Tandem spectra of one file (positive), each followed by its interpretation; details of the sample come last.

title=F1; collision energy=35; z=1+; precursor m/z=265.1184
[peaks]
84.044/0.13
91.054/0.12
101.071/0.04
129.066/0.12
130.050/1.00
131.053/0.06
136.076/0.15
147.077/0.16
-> Fragments: 147.077 C5H11N2O3+, 136.076 C8H10NO+, 130.050 C5H8NO3+. [M+H]+, C13H16N2O4, NC(=O)CCC(NC(=O)Cc1ccccc1)C(=O)O, Phenylacetylglutamine [level 2] Isomers are not excluded. RT 5.3 min.

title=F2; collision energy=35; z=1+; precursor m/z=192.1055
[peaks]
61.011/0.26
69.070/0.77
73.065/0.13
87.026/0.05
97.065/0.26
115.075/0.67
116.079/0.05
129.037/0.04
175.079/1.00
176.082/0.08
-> Composition C8H18NO2S+; not identified further. Estimated probability 1.00. RT 5.3 min.

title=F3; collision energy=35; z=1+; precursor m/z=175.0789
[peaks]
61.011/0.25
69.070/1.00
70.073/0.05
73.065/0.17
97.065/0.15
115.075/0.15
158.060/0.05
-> Composition C8H15O2S+; not identified further. Estimated probability 0.94. RT 5.3 min.

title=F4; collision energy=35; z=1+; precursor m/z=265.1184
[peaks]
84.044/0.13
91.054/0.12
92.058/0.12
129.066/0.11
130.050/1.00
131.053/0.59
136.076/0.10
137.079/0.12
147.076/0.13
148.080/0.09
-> [M+H]+ of C13H16N2O4: Phenylacetylglutamine, NC(=O)CCC(NC(=O)Cc1ccccc1)C(=O)O. Class: Carboxylic acids and derivatives. Estimated probability 1.00. RT 5.3 min.
Possible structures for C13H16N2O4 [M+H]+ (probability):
  Phenylacetylglutamine, NC(=O)CCC(NC(=O)Cc1ccccc1)C(=O)O 1.00
  other 0.00

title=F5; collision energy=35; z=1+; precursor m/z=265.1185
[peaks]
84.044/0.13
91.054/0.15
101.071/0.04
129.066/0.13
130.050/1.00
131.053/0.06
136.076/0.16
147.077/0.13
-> Neutral losses: C5H7NO3 (pyroglutamic acid) to 136.076. Marker ions: 91.054 benzyl/tropylium. [M+H]+ of Phenylacetylglutamine (C13H16N2O4); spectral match. NC(=O)CCC(NC(=O)Cc1ccccc1)C(=O)O Regioisomers cannot be ruled out by MS2. RT 5.3 min.

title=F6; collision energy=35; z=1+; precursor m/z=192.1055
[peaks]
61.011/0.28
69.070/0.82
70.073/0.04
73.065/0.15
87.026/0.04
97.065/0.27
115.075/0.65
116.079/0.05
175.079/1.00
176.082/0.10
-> Assigned ions: 175.079 C8H15O2S+, 115.075 C6H11O2+, 69.070 C5H9+. Composition C8H18NO2S+; not identified further. Estimated probability 1.00. RT 5.3 min.

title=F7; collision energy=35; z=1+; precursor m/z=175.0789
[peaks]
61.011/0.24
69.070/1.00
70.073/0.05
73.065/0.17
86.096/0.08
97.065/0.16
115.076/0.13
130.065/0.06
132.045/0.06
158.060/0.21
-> Composition C8H15O2S+; not identified further. Another ion of the same compound would help confirm this. Estimated probability 0.98. RT 5.3 min.

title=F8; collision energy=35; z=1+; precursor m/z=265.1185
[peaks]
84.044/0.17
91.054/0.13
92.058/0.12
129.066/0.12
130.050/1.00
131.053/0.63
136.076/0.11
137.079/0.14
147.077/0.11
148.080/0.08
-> [M+H]+ of C13H16N2O4: Phenylacetylglutamine, NC(=O)CCC(NC(=O)Cc1ccccc1)C(=O)O. Class: Carboxylic acids and derivatives. Estimated probability 1.00. RT 5.3 min.
Possible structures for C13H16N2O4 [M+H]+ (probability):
  Phenylacetylglutamine, NC(=O)CCC(NC(=O)Cc1ccccc1)C(=O)O 1.00
  other 0.00

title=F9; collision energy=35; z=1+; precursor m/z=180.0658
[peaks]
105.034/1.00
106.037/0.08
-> Composition C9H10NO3+; not identified further. Estimated probability 1.00. RT 5.4 min.

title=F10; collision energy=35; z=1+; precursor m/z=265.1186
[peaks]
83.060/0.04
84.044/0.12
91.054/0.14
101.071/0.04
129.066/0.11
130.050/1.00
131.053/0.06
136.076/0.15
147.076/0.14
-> [M+H]+ of C13H16N2O4: Phenylacetylglutamine, NC(=O)CCC(NC(=O)Cc1ccccc1)C(=O)O. Class: Carboxylic acids and derivatives. Estimated probability 0.96. RT 5.4 min.
Possible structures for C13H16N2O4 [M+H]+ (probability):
  Phenylacetylglutamine, NC(=O)CCC(NC(=O)Cc1ccccc1)C(=O)O 0.96
  other 0.04

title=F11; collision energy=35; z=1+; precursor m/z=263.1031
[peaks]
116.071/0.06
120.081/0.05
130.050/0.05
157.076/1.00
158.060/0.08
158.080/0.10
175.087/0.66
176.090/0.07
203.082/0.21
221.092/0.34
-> Fragments: 221.092 C11H13N2O3+, 175.087 C10H11N2O+, 157.076 C10H9N2+. C13H15N2O4+; most likely C13H14N2O4 as [M+H]+. No structure assigned. Estimated probability 0.98. RT 5.4 min.
Possible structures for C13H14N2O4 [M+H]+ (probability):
  CC(=O)N1C(C(=O)O)CC2(O)c3ccccc3NC12 0.40
  2-acetamido-3-(2-oxo-1,3-dihydroindol-3-yl)propanoic acid, CC(=O)NC(CC1C(=O)Nc2ccccc21)C(=O)O 0.16
  other 0.44

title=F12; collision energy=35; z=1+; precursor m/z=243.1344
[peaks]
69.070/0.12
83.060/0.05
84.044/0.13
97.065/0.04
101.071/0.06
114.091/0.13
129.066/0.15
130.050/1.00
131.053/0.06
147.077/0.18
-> Peaks explained: 147.077 C5H11N2O3+, 130.050 C5H8NO3+, 129.066 C5H9N2O2+, 114.091 C6H12NO+, 84.044 C4H6NO+, 69.070 C5H9+. C11H19N2O4+; most likely C11H18N2O4 as [M+H]+. No structure assigned. Estimated probability 0.74. RT 5.4 min.

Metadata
MS platform: Thermo Orbitrap Exploris 480
Preparation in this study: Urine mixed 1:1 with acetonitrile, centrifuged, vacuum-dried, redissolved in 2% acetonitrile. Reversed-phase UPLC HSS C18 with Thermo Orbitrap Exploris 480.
Run type: pooled QC
Run details: chromatography: Reversed phase; ACQUITY UPLC HSS C18 (100 x 2.1mm,1.8um); material: Urine; sample source: Solvent Mixture
Project: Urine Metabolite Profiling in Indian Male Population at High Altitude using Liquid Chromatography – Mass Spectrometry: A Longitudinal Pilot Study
